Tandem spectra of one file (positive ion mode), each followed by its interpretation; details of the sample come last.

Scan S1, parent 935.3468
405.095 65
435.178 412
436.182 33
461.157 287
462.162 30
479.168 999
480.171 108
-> Composition C50H56NaO16+; not identified further. Likely class: Depsides and depsidones. RT = 4.7 min.
Peak formulas, by exact mass: 405.095: C21H18NaO7+

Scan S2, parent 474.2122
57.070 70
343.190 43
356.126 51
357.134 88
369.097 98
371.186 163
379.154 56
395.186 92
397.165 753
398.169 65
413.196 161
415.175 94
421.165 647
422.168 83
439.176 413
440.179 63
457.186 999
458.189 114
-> [M+NH4]+, C25H28O8, C(CCCC)c1c2c(cc(O)c1C(=O)O)OC(=O)c1c(cc(OC)cc1C(=O)CCCC)O2, Lobaric Acid [level 2]. Belongs to Phenylpropanoids and polyketides / Depsides and depsidones. RT = 4.7 min.
Peak formulas, by exact mass: 457.186: C25H29O8+; 439.176: C25H27O7+; 421.165: C25H25O6+; 415.175: C23H27O7+; 413.196: C24H29O6+; 397.165: C23H25O6+; 395.186: C24H27O5+; 379.154: C23H23O5+; 371.186: C22H27O5+; 357.134: C20H21O6+; 343.190: C21H27O4+; 57.070: C4H9+ (*CCCC)

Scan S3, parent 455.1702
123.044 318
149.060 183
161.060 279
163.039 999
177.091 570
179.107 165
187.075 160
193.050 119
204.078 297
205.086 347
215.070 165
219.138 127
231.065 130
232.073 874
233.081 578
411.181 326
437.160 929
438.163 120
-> Ion C25H27O8+, likely [M+H]+ of C25H26O8; structure open. RT = 4.2 min.
Peak formulas, by exact mass: 437.160: C25H25O7+; 411.181: C24H27O6+; 233.081: C13H13O4+; 232.073: C13H12O4+•; 231.065: C13H11O4+; 219.138: C14H19O2+; 215.070: C13H11O3+; 205.086: C12H13O3+; 204.078: C12H12O3+•; 193.050: C10H9O4+; 187.075: C12H11O2+; 179.107: C11H15O2+; 177.091: C11H13O2+; 163.039: C9H7O3+; 161.060: C10H9O2+; 149.060: C9H9O2+; 123.044: C7H7O2+

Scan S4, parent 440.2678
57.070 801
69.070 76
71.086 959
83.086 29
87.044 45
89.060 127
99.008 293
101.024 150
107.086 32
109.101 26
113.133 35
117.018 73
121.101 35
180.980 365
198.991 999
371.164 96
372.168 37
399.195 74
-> Level 2: Docusate | C20H38O7S | [M+NH4]+ | CCCCC(CC)COC(=O)CC(C(=O)OCC(CC)CCCC)S(=O)(=O)O. (Fatty Acyls). RT = 4.6 min.
Peak formulas, by exact mass: 198.991: C4H7O7S+; 180.980: C4H5O6S+; 117.018: C4H5O4+; 101.024: C4H5O3+; 99.008: C4H3O3+; 71.086: C5H11+; 57.070: C4H9+ (*CCCC)

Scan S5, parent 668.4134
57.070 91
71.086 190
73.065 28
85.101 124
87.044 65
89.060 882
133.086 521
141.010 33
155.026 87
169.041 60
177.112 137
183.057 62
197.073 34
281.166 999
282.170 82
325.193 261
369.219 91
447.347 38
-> Level 3: related to the [M+NH4]+ ion of Nonoxynol-9, CCCCCCCCCc1ccc(OCCOCCOCCOCCOCCOCCOCCOCCOCCO)cc1, with +Cl -H (+33.9610 Da). Ion C33H63ClNO10+, neutral C33H59ClO10. Likely change: a chlorinated form. Treat the relationship as a lead only. RT = 4.9 min.
Peak formulas, by exact mass: 325.193: C19H30ClO2+; 281.166: C17H26ClO+; 197.073: C11H14ClO+; 183.057: C10H12ClO+; 177.112: C8H17O4+; 169.041: C9H10ClO+; 155.026: C8H8ClO+; 133.086: C6H13O3+; 89.060: C4H9O2+; 87.044: C4H7O2+; 85.101: C6H13+; 71.086: C5H11+; 57.070: C4H9+

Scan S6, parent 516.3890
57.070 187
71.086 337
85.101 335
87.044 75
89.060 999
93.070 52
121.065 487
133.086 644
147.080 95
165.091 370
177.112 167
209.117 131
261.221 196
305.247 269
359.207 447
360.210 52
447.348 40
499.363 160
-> Composition C28H54NO7+; not identified further. RT = 4.9 min.
Peak formulas, by exact mass: 499.363: C28H51O7+; 359.207: C18H31O7+; 261.221: C18H29O+; 209.117: C12H17O3+; 165.091: C10H13O2+; 147.080: C10H11O+; 121.065: C8H9O+; 93.070: C7H9+; 87.044: C4H7O2+; 85.101: C6H13+; 71.086: C5H11+; 57.070: C4H9+

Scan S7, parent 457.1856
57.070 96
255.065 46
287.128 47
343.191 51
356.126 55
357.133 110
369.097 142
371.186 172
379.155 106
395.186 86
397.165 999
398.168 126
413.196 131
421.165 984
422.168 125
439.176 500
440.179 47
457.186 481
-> [M+H]+ of Lobaric Acid (C25H28O8); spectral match. CCCCCc1c2c(cc(O)c1C(=O)O)OC(=O)c1c(cc(OC)cc1C(=O)CCCC)O2. (Depsides and depsidones) Co-elutes with S2, which gives this ion as a fragment: possibly formed in the source. RT = 4.7 min.
Peak formulas, by exact mass: 457.186: C25H29O8+ (precursor); 439.176: C25H27O7+; 421.165: C25H25O6+; 413.196: C24H29O6+; 397.165: C23H25O6+; 395.186: C24H27O5+; 379.155: C23H23O5+; 371.186: C22H27O5+; 369.097: C20H17O7+; 357.133: C20H21O6+; 343.191: C21H27O4+; 287.128: C17H19O4+; 255.065: C15H11O4+; 57.070: C4H9+ (*CCCC)

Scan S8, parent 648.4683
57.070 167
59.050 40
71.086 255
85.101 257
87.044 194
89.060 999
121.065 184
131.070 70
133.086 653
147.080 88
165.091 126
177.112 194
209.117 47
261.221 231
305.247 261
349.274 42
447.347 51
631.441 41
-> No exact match. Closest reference: Nonoxynol-9, CCCCCCCCCc1ccc(OCCOCCOCCOCCOCCOCCOCCOCCOCCO)cc1 ([M+NH4]+ 634.4525), shifted by +14.0157 (+CH2). So [M+NH4]+ of C34H62O10. Likely change: one more CH2 (methylated form or homolog). RT = 4.9 min.
Peak formulas, by exact mass: 631.441: C34H63O10+; 349.274: C22H37O3+; 305.247: C20H33O2+; 261.221: C18H29O+; 209.117: C12H17O3+; 165.091: C10H13O2+; 147.080: C10H11O+; 131.070: C6H11O3+; 121.065: C8H9O+; 87.044: C4H7O2+; 85.101: C6H13+; 71.086: C5H11+; 57.070: C4H9+

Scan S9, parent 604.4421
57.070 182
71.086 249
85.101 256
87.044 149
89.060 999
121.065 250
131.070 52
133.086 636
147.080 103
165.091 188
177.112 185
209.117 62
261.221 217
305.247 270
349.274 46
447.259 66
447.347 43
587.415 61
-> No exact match. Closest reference: Nonoxynol-9, CCCCCCCCCc1ccc(OCCOCCOCCOCCOCCOCCOCCOCCOCCO)cc1 ([M+NH4]+ 634.4525), shifted by -30.0106 (-CH2O). Ion C32H62NO9+, neutral C32H58O9. The scaffold is a hypothesis. RT = 4.9 min.
Peak formulas, by exact mass: 587.415: C32H59O9+; 305.247: C20H33O2+; 261.221: C18H29O+; 209.117: C12H17O3+; 165.091: C10H13O2+; 147.080: C10H11O+; 131.070: C6H11O3+; 121.065: C8H9O+; 87.044: C4H7O2+; 85.101: C6H13+; 71.086: C5H11+; 57.070: C4H9+

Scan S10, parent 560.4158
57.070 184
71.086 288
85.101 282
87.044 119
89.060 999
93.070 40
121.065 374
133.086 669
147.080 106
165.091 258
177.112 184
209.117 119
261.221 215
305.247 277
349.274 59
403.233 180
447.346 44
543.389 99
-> Ion C30H58NO8+, likely [M+NH4]+ of C30H54O8; structure open. RT = 4.9 min.
Peak formulas, by exact mass: 543.389: C30H55O8+; 447.346: C28H47O4+; 403.233: C20H35O8+; 305.247: C20H33O2+; 261.221: C18H29O+; 209.117: C12H17O3+; 165.091: C10H13O2+; 147.080: C10H11O+; 121.065: C8H9O+; 93.070: C7H9+; 87.044: C4H7O2+; 85.101: C6H13+; 71.086: C5H11+; 57.070: C4H9+

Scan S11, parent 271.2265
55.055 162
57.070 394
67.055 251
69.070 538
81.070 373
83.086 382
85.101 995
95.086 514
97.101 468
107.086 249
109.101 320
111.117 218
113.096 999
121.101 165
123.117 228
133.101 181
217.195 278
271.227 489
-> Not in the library, but it fragments like FA 18:1;O2 offset by -44.0262 = -C2H4O. Ion C16H31O3+, neutral C16H30O3. The scaffold is a hypothesis. RT = 4.5 min.
Peak formulas, by exact mass: 271.227: C16H31O3+ (precursor); 217.195: C16H25+; 133.101: C10H13+; 123.117: C9H15+; 121.101: C9H13+; 113.096: C7H13O+; 109.101: C8H13+; 107.086: C8H11+; 97.101: C7H13+; 95.086: C7H11+; 85.101: C6H13+; 83.086: C6H11+; 81.070: C6H9+; 69.070: C5H9+; 67.055: C5H7+; 57.070: C4H9+; 55.055: C4H7+

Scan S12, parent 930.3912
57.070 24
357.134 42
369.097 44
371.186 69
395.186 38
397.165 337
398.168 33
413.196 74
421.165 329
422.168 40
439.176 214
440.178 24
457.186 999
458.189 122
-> Tentative composition C50H60NO16+. RT = 4.7 min.
Peak formulas, by exact mass: 457.186: C25H29O8+; 439.176: C25H27O7+; 421.165: C25H25O6+; 413.196: C24H29O6+; 397.165: C23H25O6+; 371.186: C22H27O5+; 369.097: C20H17O7+; 357.134: C20H21O6+

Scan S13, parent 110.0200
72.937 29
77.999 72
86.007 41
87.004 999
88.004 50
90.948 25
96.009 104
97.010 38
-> Unassigned. RT = 4.5 min

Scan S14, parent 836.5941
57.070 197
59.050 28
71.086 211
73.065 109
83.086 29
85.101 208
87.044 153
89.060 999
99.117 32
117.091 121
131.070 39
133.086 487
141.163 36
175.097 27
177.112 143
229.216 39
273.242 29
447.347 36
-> Ion C40H86NO16+, likely [M+NH4]+ of C40H82O16; structure open. Likely class: Organooxygen compounds. RT = 4.3 min.
Peak formulas, by exact mass: 177.112: C8H17O4+; 133.086: C6H13O3+; 117.091: C6H13O2+; 89.060: C4H9O2+; 87.044: C4H7O2+; 85.101: C6H13+; 73.065: C4H9O+; 71.086: C5H11+; 57.070: C4H9+
Chance of each structure for C40H82O16 [M+NH4]+: CCCCCCCCCCOCCOCCOCCOCCOCCOCCOCCOCCOCCOCCOCCOCCOCCOCCOCCO: 0.48; none of these: 0.52

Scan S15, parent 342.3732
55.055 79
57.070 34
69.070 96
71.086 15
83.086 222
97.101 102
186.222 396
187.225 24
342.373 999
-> Composition C22H48NO+; not identified further. RT = 4.3 min.
Peak formulas, by exact mass: 342.373: C22H48NO+ (precursor); 186.222: C12H28N+; 97.101: C7H13+; 83.086: C6H11+; 69.070: C5H9+; 57.070: C4H9+; 55.055: C4H7+

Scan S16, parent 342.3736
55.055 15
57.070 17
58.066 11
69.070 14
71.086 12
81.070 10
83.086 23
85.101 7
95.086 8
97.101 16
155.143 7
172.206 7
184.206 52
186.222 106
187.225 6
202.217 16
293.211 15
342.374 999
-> Tentative composition C22H48NO+. RT = 4.7 min.
Peak formulas, by exact mass: 342.374: C22H48NO+ (precursor); 202.217: C12H28NO+; 186.222: C12H28N+; 184.206: C12H26N+; 172.206: C11H26N+; 155.143: C10H19O+; 97.101: C7H13+; 95.086: C7H11+; 85.101: C6H13+; 83.086: C6H11+; 81.070: C6H9+; 71.086: C5H11+; 69.070: C5H9+; 58.066: C3H8N+; 57.070: C4H9+; 55.055: C4H7+
Chance of each structure for C22H48NO [M]+: decyl-(2-hydroxydecyl)-dimethylazanium, CCCCCCCCCC[N+](C)(C)CC(O)CCCCCCCC: 0.16; none of these: 0.84

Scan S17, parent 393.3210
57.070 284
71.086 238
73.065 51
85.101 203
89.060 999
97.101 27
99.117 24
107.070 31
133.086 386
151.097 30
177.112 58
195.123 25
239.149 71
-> Composition C21H45O6+; not identified further. Likely class: Organooxygen compounds. RT = 4.7 min.
Peak formulas, by exact mass: 239.149: C10H23O6+; 85.101: C6H13+; 73.065: C4H9O+; 71.086: C5H11+; 57.070: C4H9+

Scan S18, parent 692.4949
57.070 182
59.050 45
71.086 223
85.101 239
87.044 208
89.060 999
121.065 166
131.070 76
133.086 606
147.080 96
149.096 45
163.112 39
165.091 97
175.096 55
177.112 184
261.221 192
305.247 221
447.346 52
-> Level 3: related to the [M+NH4]+ ion of Nonoxynol-9, CCCCCCCCCc1ccc(OCCOCCOCCOCCOCCOCCOCCOCCOCCO)cc1, with +C3H6O (+58.0419 Da). Ion C36H70NO11+, neutral C36H66O11. The formula is firmer than the structure. RT = 4.9 min.
Peak formulas, by exact mass: 305.247: C20H33O2+; 177.112: C8H17O4+; 175.096: C8H15O4+; 165.091: C10H13O2+; 163.112: C11H15O+; 149.096: C10H13O+; 147.080: C10H11O+; 133.086: C6H13O3+; 131.070: C6H11O3+; 121.065: C8H9O+; 89.060: C4H9O2+; 87.044: C4H7O2+; 85.101: C6H13+; 71.086: C5H11+; 57.070: C4H9+

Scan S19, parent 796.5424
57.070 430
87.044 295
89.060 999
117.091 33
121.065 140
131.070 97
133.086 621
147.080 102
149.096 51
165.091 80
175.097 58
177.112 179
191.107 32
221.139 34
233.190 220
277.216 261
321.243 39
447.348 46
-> Ion C40H78NO14+, likely [M+NH4]+ of C40H74O14; structure open. Likely class: Benzene and substituted derivatives. RT = 4.4 min.
Peak formulas, by exact mass: 277.216: C18H29O2+; 233.190: C16H25O+; 177.112: C8H17O4+; 175.097: C8H15O4+; 165.091: C10H13O2+; 149.096: C10H13O+; 147.080: C10H11O+; 133.086: C6H13O3+; 131.070: C6H11O3+; 121.065: C8H9O+; 89.060: C4H9O2+; 87.044: C4H7O2+; 57.070: C4H9+
Chance of each structure for C40H74O14 [M+NH4]+: Triton X-100.13, CC(C)(C)CC(C)(C)c1ccc(OCCOCCOCCOCCOCCOCCOCCOCCOCCOCCOCCOCCOCCO)cc1: 0.48; CCCCCCCCc1ccc(OCCOCCOCCOCCOCCOCCOCCOCCOCCOCCOCCOCCOCCO)cc1: 0.15; none of these: 0.37

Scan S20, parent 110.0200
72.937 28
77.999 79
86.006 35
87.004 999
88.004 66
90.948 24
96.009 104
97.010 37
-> Unknown. RT = 4.9 min

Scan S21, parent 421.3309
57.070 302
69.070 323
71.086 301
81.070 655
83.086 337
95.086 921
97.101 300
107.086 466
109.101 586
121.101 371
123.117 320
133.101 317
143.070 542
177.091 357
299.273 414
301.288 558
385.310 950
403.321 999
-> Composition C26H45O4+; not identified further. RT = 4.9 min.
Peak formulas, by exact mass: 403.321: C26H43O3+; 385.310: C26H41O2+; 301.288: C22H37+; 299.273: C22H35+; 177.091: C11H13O2+; 143.070: C7H11O3+; 133.101: C10H13+; 123.117: C9H15+; 121.101: C9H13+; 109.101: C8H13+; 107.086: C8H11+; 97.101: C7H13+; 95.086: C7H11+; 83.086: C6H11+; 81.070: C6H9+; 71.086: C5H11+; 69.070: C5H9+; 57.070: C4H9+

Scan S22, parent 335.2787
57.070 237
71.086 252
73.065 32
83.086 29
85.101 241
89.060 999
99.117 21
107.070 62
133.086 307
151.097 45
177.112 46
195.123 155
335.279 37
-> Composition C18H39O5+; not identified further. Likely class: Organooxygen compounds. RT = 4.4 min.
Peak formulas, by exact mass: 335.279: C18H39O5+ (precursor); 195.123: C8H19O5+; 151.097: C6H15O4+; 107.070: C4H11O3+; 85.101: C6H13+; 71.086: C5H11+; 57.070: C4H9+

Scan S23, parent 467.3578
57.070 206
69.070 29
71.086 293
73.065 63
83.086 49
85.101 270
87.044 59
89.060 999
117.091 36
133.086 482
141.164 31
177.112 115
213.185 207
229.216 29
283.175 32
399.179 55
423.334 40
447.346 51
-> Ion C24H51O8+, likely [M+H]+ of C24H50O8; structure open. Likely class: Organooxygen compounds. RT = 4.4 min.
Peak formulas, by exact mass: 213.185: C13H25O2+; 177.112: C8H17O4+; 133.086: C6H13O3+; 89.060: C4H9O2+; 87.044: C4H7O2+; 85.101: C6H13+; 83.086: C6H11+; 73.065: C4H9O+; 71.086: C5H11+; 57.070: C4H9+
Chance of each structure for C24H50O8 [M+H]+: CCCCCCCCCCOCCOCCOCCOCCOCCOCCOCCO: 0.47; none of these: 0.53

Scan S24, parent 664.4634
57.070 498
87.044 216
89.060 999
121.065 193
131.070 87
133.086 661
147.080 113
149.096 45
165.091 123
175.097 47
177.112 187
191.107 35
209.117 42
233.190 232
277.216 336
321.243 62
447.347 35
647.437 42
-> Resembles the [M+NH4]+ spectrum of Nonoxynol-9 (CCCCCCCCCc1ccc(OCCOCCOCCOCCOCCOCCOCCOCCOCCO)cc1, m/z 634.4525); the precursor differs by +CH2O. So [M+NH4]+ of C34H62O11. The link is tentative. RT = 4.4 min.
Peak formulas, by exact mass: 647.437: C34H63O11+; 321.243: C20H33O3+; 277.216: C18H29O2+; 209.117: C12H17O3+; 191.107: C12H15O2+; 177.112: C8H17O4+; 175.097: C8H15O4+; 165.091: C10H13O2+; 149.096: C10H13O+; 147.080: C10H11O+; 133.086: C6H13O3+; 131.070: C6H11O3+; 121.065: C8H9O+; 89.060: C4H9O2+; 87.044: C4H7O2+; 57.070: C4H9+

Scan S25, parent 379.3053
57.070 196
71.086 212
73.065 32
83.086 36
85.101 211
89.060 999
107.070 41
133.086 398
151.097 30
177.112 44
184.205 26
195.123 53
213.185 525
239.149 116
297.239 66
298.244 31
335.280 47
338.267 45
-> Composition C20H43O6+; not identified further. Likely class: Organooxygen compounds. RT = 4.4 min.
Peak formulas, by exact mass: 335.280: C18H39O5+; 239.149: C10H23O6+; 195.123: C8H19O5+; 177.112: C8H17O4+; 133.086: C6H13O3+; 107.070: C4H11O3+; 89.060: C4H9O2+; 85.101: C6H13+; 71.086: C5H11+; 57.070: C4H9+

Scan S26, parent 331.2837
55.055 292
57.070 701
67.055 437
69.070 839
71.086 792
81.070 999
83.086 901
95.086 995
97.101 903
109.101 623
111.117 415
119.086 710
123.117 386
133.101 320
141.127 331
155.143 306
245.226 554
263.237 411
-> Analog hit: Nephromopsic acid | CCCCCCCCCCCCCC1OC(=O)C(C)C1C(=O)O | [M+CH3OH+H]+ | delta -27.9949 | -CO. So [M+CH3OH+H]+ of C18H34O3. Treat the relationship as a lead only. RT = 4.8 min.
Peak formulas, by exact mass: 263.237: C18H31O+; 245.226: C18H29+; 133.101: C10H13+; 123.117: C9H15+; 119.086: C9H11+; 111.117: C8H15+; 109.101: C8H13+; 97.101: C7H13+; 95.086: C7H11+; 83.086: C6H11+; 81.070: C6H9+; 71.086: C5H11+; 69.070: C5H9+; 67.055: C5H7+; 57.070: C4H9+; 55.055: C4H7+

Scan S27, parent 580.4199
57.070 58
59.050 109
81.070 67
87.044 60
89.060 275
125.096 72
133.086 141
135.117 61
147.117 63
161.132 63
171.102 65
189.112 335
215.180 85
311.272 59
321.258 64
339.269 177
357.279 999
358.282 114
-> Ion C33H58NO7+, likely [M+NH4]+ of C33H54O7; structure open. Likely class: Steroids and steroid derivatives. RT = 4.8 min.
Peak formulas, by exact mass: 357.279: C24H37O2+; 311.272: C23H35+; 215.180: C16H23+; 189.112: C9H17O4+; 171.102: C9H15O3+; 161.132: C12H17+; 147.117: C11H15+; 135.117: C10H15+; 125.096: C8H13O+; 87.044: C4H7O2+; 81.070: C6H9+; 59.050: C3H7O+; 57.070: C4H9+

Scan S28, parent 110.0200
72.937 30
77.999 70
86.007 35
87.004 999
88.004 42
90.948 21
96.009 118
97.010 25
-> Not annotated. RT = 4.3 min

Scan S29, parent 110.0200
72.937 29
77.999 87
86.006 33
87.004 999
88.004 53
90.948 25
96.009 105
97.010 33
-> No confident match or formula. RT = 4.7 min

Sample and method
Source given for the study: environmental samples
Instrument: Q Exactive
Preparation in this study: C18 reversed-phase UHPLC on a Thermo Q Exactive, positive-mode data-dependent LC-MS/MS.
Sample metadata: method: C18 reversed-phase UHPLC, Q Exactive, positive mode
Data set: EMP 500 Metabolomics
